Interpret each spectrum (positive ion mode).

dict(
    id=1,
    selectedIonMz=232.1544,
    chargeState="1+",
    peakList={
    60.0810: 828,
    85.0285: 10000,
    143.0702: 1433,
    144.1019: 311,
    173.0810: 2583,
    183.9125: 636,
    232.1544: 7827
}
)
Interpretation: The precursor loses C3H9N (trimethylamine) to 173.0810, C4H8O2 (C4H8O2) to 144.1019. Marker ions: 85.0285 acylcarnitine marker, 60.0810 protonated trimethylamine. Lipid CAR 4:0 (C11H22NO4, [M]+), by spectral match. Branching and the place of the chain on the backbone are not determined. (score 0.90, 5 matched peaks). RT 243 s. Energy setting: 32.

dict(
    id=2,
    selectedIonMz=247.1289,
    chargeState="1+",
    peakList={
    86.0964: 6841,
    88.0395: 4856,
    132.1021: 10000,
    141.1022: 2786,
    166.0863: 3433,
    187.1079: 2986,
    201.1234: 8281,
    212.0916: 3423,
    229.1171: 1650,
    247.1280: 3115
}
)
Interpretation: Neutral losses: CH2O2 (formic acid (or H2O + CO)) to 201.1234. Diagnostic: 86.0964 leucine/isoleucine immonium. [M+H]+, C10H18N2O5, CC(C)CC(NC(=O)C(N)CC(=O)O)C(=O)O, aspartylleucine [level 2] Regioisomers cannot be ruled out by MS2. RT 243 s. Energy setting: 32.

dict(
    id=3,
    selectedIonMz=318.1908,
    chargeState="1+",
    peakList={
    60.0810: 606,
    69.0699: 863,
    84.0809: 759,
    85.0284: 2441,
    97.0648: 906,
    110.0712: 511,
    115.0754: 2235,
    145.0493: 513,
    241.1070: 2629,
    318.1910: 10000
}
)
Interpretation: Fragment formulas: 241.1070 C12H17O5+, 115.0754 C6H11O2+, 97.0648 C6H9O+, 85.0284 C4H5O2+, 84.0809 C5H10N+, 69.0699 C5H9+. acylcarnitine; CAR 8:1;O2; C15H27NO6; [M+H]+. RT 245 s. Energy setting: 32.

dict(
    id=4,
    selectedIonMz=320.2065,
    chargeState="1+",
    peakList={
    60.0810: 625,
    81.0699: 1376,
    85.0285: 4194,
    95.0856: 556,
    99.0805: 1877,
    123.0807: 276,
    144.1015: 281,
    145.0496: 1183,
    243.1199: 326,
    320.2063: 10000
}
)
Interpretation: Fragment formulas: 145.0496 C6H9O4+, 99.0805 C6H11O+, 85.0285 C4H5O2+, 81.0699 C6H9+. acylcarnitine; CAR 8:0;O2; C15H29NO6; [M+H]+. Only the carbons, unsaturation and extra oxygens of the chain are known. RT 246 s. Energy setting: 32.

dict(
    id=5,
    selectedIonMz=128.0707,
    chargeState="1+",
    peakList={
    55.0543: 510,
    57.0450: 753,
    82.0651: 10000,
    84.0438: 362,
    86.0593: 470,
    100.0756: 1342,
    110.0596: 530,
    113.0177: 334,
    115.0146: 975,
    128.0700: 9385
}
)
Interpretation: Assigned ions: 110.0596 C6H8NO+, 100.0756 C5H10NO+, 86.0593 C4H8NO+, 82.0651 C5H8N+, 55.0543 C4H7+. Ion formula C6H10NO2+; adduct and structure open. RT 247 s. Energy setting: 32.
Structure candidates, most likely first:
12% 2,3,4,5-tetrahydropyridine-2-carboxylic acid, O=C(O)C1CCCC=N1 as [M+H]+
6% O=C(O)C1CCC(O)CN1 as [M+H-H2O]+
4% Allysine, NC(CCCC=O)C(=O)O as [M+H-H2O]+
78% other

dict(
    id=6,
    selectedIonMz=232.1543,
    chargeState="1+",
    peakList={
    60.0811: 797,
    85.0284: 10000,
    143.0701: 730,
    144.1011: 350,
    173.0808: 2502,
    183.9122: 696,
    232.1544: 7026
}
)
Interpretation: Fragments: 173.0808 C8H13O4+, 144.1011 C7H14NO2+, 85.0284 C4H5O2+, 60.0811 C3H10N+. Lipid CAR 4:0 (C11H22NO4, [M]+), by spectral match. The spectrum gives chain length, not branching or attachment site. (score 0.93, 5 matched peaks). RT 247 s. Energy setting: 32.

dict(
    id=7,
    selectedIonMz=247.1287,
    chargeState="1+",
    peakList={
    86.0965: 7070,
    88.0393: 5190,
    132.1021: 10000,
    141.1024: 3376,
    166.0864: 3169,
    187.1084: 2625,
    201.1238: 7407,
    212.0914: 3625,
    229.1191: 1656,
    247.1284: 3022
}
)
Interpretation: Neutral losses: CH2O2 (formic acid (or H2O + CO)) to 201.1238. Marker ions: 86.0965 leucine/isoleucine immonium. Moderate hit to aspartylleucine, CC(C)CC(NC(=O)C(N)CC(=O)O)C(=O)O; C10H18N2O5 as [M+H]+. The formula is firmer than the structure. RT 247 s. Energy setting: 32.

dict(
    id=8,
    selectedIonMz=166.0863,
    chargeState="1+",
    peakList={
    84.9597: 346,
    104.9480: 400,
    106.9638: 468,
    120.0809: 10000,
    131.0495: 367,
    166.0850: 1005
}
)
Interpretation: Losses: CH2O2 (formic acid (or H2O + CO)) to 120.0809. Marker ions: 120.0809 phenylalanine immonium. Neutral formula C9H11NO2 ([M+H]+); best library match Phenylalanine, SMILES NC(Cc1ccccc1)C(=O)O. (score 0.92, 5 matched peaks) Possibly an in-source product of scan 7. RT 247 s. Energy setting: 32.

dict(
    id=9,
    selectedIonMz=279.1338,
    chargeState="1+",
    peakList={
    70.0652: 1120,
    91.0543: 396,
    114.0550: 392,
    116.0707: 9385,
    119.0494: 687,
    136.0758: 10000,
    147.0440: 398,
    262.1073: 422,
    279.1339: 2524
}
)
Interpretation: Neutral losses: H3N (ammonia) to 262.1073. Characteristic ions: 136.0758 tyrosine immonium, 70.0652 pyrrolinium (proline/pyrrolidine immonium). Level 2: tyrosyl-proline | C14H18N2O4 | [M+H]+ | NC(Cc1ccc(O)cc1)C(=O)N1CCCC1C(=O)O No standard was run, so an isomer is possible. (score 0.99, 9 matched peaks). RT 247 s. Energy setting: 32.

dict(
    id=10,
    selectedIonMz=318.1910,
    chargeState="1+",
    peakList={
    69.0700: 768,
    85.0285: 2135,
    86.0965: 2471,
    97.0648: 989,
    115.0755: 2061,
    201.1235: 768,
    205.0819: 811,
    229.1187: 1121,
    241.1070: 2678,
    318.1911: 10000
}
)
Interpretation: Peaks explained: 241.1070 C12H17O5+, 86.0965 C5H12N+. [M+H]+ of CAR 8:1;O2, C15H27NO6 (rule-based lipid annotation). The places of the oxygens and of any double bond are not determined. RT 249 s. Energy setting: 32.

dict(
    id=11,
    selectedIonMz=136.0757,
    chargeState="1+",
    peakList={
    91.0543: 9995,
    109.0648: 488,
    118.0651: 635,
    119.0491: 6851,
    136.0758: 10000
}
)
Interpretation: Assigned ions: 119.0491 C8H7O+, 118.0651 C8H8N+, 91.0543 C7H7+. Ion formula C8H10NO+; adduct and structure open. RT 249 s. Energy setting: 32.

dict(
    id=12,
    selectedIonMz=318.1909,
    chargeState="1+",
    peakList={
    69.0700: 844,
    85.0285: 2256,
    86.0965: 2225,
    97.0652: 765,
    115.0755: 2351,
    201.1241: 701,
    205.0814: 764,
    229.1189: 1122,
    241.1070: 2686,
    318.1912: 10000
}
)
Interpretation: Fragment formulas: 241.1070 C12H17O5+, 115.0755 C6H11O2+. Lipid: CAR 8:1;O2 (C15H27NO6, [M+H]+). The places of the oxygens and of any double bond are not determined. RT 249 s. Energy setting: 32.

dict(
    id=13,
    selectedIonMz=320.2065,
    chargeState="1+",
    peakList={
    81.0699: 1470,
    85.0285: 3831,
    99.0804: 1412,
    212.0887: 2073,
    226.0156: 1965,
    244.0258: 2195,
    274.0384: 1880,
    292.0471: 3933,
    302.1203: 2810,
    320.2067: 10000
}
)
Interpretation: Main product ions: 85.0285 C4H5O2+, 81.0699 C6H9+. [M+H]+ of CAR 8:0;O2, C15H29NO6 (rule-based lipid annotation). RT 250 s. Energy setting: 32.

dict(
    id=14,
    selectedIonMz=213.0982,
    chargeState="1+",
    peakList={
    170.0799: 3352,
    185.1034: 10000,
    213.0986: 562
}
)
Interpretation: Ion formula C8H13N4O3+; adduct and structure open. RT 250 s. Energy setting: 32.

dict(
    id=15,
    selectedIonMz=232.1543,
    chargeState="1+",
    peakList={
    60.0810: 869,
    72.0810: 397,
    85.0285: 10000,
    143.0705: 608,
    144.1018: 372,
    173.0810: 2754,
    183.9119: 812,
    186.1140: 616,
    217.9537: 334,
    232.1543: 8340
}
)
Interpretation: Losses: C3H9N (trimethylamine) to 173.0810, C4H8O2 (C4H8O2) to 144.1018. Characteristic ions: 85.0285 acylcarnitine marker, 60.0810 protonated trimethylamine. Lipid CAR 4:0 (C11H22NO4, [M]+), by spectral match. The spectrum gives chain length, not branching or attachment site. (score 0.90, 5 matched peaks). RT 252 s. Energy setting: 32.

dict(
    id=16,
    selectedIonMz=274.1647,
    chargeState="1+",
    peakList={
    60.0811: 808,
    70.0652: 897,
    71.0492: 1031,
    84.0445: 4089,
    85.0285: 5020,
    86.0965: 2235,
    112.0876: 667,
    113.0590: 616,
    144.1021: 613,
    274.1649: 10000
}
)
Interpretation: Fragments: 86.0965 C5H12N+, 85.0285 C4H5O2+, 84.0445 C4H6NO+, 71.0492 C4H7O+, 70.0652 C4H8N+, 60.0811 C3H10N+. CAR 6:1;O, C13H23NO5, [M+H]+; acylcarnitine by its class-specific fragments. Only the carbons, unsaturation and extra oxygens of the chain are known. RT 252 s. Energy setting: 32.

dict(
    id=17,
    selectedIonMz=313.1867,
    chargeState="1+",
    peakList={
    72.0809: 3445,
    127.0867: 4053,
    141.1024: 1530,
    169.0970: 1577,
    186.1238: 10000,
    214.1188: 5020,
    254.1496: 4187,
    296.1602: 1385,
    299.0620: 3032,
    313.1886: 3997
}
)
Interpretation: Assigned ions: 254.1496 C12H20N3O3+, 214.1188 C9H16N3O3+, 186.1238 C8H16N3O2+. Ion formula C14H25N4O4+; adduct and structure open. RT 252 s. Energy setting: 32.

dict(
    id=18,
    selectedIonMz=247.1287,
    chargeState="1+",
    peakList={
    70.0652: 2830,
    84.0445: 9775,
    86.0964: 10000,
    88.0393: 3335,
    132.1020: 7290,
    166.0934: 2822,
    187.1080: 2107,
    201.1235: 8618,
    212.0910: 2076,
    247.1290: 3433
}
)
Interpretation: Assigned ions: 201.1235 C9H17N2O3+, 132.1020 C6H14NO2+, 86.0964 C5H12N+, 84.0445 C4H6NO+. Likely formula C10H18N2O5 ([M+H]+, ion C10H19N2O5+). RT 252 s. Energy setting: 32.
Structure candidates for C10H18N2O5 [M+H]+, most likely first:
24% Asp-Ile, CCC(C)C(NC(=O)C(N)CC(=O)O)C(=O)O
12% aspartylleucine, CC(C)CC(NC(=O)C(N)CC(=O)O)C(=O)O
64% other

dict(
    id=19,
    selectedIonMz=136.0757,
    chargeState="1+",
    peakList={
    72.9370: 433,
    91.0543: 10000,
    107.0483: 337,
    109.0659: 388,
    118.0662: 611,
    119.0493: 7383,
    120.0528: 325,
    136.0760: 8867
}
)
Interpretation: Ion formula C8H10NO+; adduct and structure open. May be an in-source fragment. RT 253 s. Energy setting: 32.

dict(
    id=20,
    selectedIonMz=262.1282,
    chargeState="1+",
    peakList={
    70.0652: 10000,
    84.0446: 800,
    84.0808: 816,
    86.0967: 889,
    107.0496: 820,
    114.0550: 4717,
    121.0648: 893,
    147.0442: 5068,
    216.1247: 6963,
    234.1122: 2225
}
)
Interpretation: Peaks explained: 147.0442 C9H7O2+, 121.0648 C8H9O+, 114.0550 C5H8NO2+, 70.0652 C4H8N+. Likely formula C11H19NO6 ([M+H]+, ion C11H20NO6+). RT 253 s. Energy setting: 32.

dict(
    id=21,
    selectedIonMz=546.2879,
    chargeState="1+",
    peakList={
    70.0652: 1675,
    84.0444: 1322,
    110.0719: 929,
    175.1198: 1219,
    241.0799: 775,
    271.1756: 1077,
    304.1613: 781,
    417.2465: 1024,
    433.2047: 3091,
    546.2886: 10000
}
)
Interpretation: Fragments: 433.2047 C16H29N6O8+, 84.0444 C4H6NO+, 70.0652 C4H8N+. Likely formula C22H39N7O9 ([M+H]+, ion C22H40N7O9+). Likely class: Polypeptides. RT 254 s. Energy setting: 32.

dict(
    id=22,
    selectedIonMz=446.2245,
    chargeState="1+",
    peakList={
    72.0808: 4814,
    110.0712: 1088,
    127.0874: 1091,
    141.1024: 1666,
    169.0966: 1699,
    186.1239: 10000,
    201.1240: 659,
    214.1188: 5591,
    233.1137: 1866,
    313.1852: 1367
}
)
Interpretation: Main product ions: 233.1137 C9H17N2O5+, 214.1188 C9H16N3O3+, 186.1239 C8H16N3O2+, 72.0808 C4H10N+. Likely formula C18H31N5O8 ([M+H]+, ion C18H32N5O8+). Likely class: Polypeptides. RT 254 s. Energy setting: 32.
Structure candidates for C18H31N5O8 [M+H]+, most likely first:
16% CC(C)C(NC(=O)C(N)CC(N)=O)C(=O)NC(C(=O)NC(CC(=O)O)C(=O)O)C(C)C (in silico)
84% other

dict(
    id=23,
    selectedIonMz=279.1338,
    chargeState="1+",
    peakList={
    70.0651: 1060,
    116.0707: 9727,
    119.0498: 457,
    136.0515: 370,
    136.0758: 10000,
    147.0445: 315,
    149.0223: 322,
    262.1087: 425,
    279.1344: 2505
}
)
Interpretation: Putatively tyrosyl-proline (C14H18N2O4, [M+H]+): NC(Cc1ccc(O)cc1)C(=O)N1CCCC1C(=O)O. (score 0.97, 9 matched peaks). RT 256 s. Energy setting: 32.

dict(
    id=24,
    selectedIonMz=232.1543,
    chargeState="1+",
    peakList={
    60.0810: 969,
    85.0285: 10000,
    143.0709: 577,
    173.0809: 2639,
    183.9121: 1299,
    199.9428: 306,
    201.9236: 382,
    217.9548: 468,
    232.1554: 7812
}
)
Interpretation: Peaks explained: 173.0809 C8H13O4+, 85.0285 C4H5O2+, 60.0810 C3H10N+. [M]+ of CAR 4:0, C11H22NO4; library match, given at the level the spectrum supports. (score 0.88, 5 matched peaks). RT 256 s. Energy setting: 32.

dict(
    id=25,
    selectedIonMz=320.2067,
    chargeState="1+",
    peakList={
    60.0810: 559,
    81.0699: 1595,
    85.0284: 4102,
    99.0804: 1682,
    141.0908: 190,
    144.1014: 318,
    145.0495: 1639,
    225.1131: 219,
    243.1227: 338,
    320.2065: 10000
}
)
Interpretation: Fragments: 145.0495 C6H9O4+, 99.0804 C6H11O+, 85.0284 C4H5O2+, 81.0699 C6H9+. Fragments are those of a acylcarnitine. Mass fits CAR 8:0;O2, C15H29NO6, as [M+H]+. RT 256 s. Energy setting: 32.

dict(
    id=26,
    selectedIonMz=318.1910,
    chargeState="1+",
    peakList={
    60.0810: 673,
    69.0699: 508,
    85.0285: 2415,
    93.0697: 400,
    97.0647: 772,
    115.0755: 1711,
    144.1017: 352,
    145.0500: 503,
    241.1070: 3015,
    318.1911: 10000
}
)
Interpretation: Main product ions: 241.1070 C12H17O5+, 115.0755 C6H11O2+, 85.0285 C4H5O2+. acylcarnitine; CAR 8:1;O2; C15H27NO6; [M+H]+. Only the carbons, unsaturation and extra oxygens of the chain are known. RT 257 s. Energy setting: 32.

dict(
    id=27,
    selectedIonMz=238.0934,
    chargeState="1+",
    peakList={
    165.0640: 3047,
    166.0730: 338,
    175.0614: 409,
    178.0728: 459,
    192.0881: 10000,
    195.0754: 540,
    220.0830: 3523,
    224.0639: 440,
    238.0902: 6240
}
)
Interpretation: No confident match or formula. RT 258 s. Energy setting: 32.

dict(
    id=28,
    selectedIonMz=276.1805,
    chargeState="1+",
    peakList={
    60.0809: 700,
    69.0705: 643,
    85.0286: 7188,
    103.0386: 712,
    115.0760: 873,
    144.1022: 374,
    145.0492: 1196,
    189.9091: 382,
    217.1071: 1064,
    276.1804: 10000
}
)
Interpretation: Main product ions: 217.1071 C10H17O5+, 145.0492 C6H9O4+, 115.0760 C6H11O2+, 103.0386 C4H7O3+, 85.0286 C4H5O2+, 60.0809 C3H10N+. Level 3: CAR 6:0;O | C13H25NO5 | [M+H]+. The places of the oxygens and of any double bond are not determined. RT 260 s. Energy setting: 32.

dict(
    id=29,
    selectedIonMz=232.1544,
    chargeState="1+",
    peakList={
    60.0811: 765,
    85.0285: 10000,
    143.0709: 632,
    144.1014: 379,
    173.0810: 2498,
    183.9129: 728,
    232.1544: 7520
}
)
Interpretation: Neutral losses: C3H9N (trimethylamine) to 173.0810. Characteristic ions: 85.0285 acylcarnitine marker. Lipid CAR 4:0 (C11H22NO4, [M]+), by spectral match. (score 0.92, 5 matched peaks). RT 261 s. Energy setting: 32.

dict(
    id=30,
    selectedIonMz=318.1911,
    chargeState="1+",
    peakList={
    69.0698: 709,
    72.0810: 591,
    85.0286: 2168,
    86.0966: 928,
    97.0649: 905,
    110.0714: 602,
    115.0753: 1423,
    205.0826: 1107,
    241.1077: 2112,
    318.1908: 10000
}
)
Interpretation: Fragment formulas: 241.1077 C12H17O5+, 115.0753 C6H11O2+, 85.0286 C4H5O2+. acylcarnitine; CAR 8:1;O2; C15H27NO6; [M+H]+. RT 262 s. Energy setting: 32.

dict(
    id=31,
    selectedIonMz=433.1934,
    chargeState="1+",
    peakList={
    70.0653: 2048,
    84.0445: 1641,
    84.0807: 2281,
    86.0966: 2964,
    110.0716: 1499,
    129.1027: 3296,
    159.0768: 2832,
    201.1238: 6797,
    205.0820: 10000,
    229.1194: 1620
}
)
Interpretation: Assigned ions: 205.0820 C7H13N2O5+, 201.1238 C9H17N2O3+. Likely formula C17H28N4O9 ([M+H]+, ion C17H29N4O9+). Likely class: Polypeptides. RT 264 s. Energy setting: 32.

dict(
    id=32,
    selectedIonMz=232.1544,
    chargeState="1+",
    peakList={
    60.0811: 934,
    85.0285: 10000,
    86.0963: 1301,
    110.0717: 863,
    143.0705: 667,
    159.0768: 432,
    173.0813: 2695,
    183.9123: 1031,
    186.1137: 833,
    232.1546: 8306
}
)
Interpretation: Level 3: CAR 4:0 | C11H21NO4 | [M+H]+. RT 265 s. Energy setting: 32.

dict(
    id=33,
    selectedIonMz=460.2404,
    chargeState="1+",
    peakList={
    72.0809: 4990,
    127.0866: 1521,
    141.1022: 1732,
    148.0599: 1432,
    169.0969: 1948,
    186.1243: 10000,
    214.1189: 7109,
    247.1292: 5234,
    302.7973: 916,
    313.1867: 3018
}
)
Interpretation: Peaks explained: 247.1292 C10H19N2O5+, 214.1189 C9H16N3O3+, 186.1243 C8H16N3O2+. Likely formula C19H33N5O8 ([M+H]+, ion C19H34N5O8+). RT 266 s. Energy setting: 32.
Structure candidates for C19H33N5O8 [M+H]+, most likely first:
19% CC(C)C(NC(=O)C(N)CC(N)=O)C(=O)NC(C(=O)NC(CCC(=O)O)C(=O)O)C(C)C (in silico)
81% other

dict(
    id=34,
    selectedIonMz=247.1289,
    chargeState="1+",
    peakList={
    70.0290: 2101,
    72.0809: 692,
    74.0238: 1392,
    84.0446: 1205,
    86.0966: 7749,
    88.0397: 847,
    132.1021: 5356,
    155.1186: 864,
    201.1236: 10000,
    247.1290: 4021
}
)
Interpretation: Assigned ions: 201.1236 C9H17N2O3+, 132.1021 C6H14NO2+, 86.0966 C5H12N+, 70.0290 C3H4NO+. Ion formula C10H19N2O5+; adduct and structure open. RT 266 s. Energy setting: 32.

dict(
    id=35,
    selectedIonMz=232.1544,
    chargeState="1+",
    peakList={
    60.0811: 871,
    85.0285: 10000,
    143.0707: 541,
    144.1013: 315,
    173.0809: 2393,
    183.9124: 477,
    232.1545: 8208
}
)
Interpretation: Assigned ions: 173.0809 C8H13O4+, 85.0285 C4H5O2+, 60.0811 C3H10N+. C11H22NO4, seen as [M]+: CAR 4:0. The spectrum gives chain length, not branching or attachment site. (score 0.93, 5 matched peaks). RT 268 s. Energy setting: 32.

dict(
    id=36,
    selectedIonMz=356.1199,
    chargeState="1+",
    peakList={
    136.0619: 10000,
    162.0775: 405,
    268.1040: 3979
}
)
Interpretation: Assigned ions: 268.1040 C10H14N5O4+, 162.0775 C7H8N5+, 136.0619 C5H6N5+. Best ion formula, uncertain: C13H18N5O7+. RT 269 s. Energy setting: 32.
Structure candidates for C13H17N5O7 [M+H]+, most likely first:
13% O=C(Nc1ncnc2c1ncn2C1OC(CO)C(O)C1O)C(O)CO (in silico)
87% other

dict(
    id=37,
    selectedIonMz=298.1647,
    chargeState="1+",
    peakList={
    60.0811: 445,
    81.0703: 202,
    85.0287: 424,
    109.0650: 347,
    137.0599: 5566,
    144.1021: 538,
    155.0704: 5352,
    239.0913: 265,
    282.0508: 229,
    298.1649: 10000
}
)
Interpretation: Fragments: 155.0704 C8H11O3+, 144.1021 C7H14NO2+, 137.0599 C8H9O2+, 60.0811 C3H10N+. Ion formula C15H24NO5+; adduct and structure open. RT 270 s. Energy setting: 32.

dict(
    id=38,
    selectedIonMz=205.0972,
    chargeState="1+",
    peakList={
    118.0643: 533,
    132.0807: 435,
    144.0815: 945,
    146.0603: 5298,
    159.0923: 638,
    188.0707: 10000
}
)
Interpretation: Fragment formulas: 188.0707 C11H10NO2+, 146.0603 C9H8NO+. Level 2: Tryptophan | C11H12N2O2 | [M+H]+ | NC(Cc1c[nH]c2ccccc12)C(=O)O The isomer O=C(O)CNCc1c[nH]c2ccccc12 fits about as well. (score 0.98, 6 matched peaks). RT 271 s. Energy setting: 32.

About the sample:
Source: Homo sapiens
Mass spectrometer: Thermo Q Exactive HF-X Orbitrap
Sample: material: seminal plasma; birth outcome: Not-live birth; clinical group: normal semen quality; seminal quality: NSQ; chromatography: Reversed phase; Acquity UPLC HSS T3 C18 (100 x 2.1mm, 1.8um)
Title: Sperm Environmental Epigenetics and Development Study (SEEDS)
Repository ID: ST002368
